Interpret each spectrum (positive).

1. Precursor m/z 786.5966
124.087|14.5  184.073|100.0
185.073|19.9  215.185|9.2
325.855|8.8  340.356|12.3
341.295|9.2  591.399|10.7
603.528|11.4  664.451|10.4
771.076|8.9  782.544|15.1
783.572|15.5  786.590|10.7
Level 3: PC 36:2 | C44H84NO8P | [M+H]+. Observed at 9.9 min.

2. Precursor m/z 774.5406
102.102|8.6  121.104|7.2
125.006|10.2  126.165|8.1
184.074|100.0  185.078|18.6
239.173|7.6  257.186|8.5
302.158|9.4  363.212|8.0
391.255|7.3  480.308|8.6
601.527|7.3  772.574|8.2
Ion formula C45H77NO7P+; adduct and structure open. Class: Glycerophospholipids. Estimated probability 0.93. Observed at 8.8 min.

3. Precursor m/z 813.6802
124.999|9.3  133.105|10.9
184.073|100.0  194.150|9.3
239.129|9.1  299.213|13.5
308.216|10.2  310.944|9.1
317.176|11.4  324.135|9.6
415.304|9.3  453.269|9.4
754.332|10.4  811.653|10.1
[M+H]+ of SM 42:2;O2, C47H93N2O6P (rule-based lipid annotation). Only the total of carbons and double bonds is known. Observed at 8.2 min.

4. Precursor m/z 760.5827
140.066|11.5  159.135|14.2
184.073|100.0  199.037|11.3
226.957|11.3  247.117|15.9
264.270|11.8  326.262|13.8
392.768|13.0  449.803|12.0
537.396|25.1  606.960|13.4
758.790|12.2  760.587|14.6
phosphatidylcholine; PC 34:1; C42H82NO8P; [M+H]+. Observed at 13.3 min.

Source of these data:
Sample origin: Mus musculus
Mass spectrometer: maXis
Preparation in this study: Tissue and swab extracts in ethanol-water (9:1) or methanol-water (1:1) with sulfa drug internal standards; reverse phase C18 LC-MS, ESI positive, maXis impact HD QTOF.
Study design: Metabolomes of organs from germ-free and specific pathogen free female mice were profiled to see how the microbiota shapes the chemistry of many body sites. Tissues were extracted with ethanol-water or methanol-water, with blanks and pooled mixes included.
Genotype: specific pathogen free
Health: healthy
Extract: ethanol-water (9:1)
Sex: female
Method: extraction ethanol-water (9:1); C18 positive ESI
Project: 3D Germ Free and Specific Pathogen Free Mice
Keywords: mouse
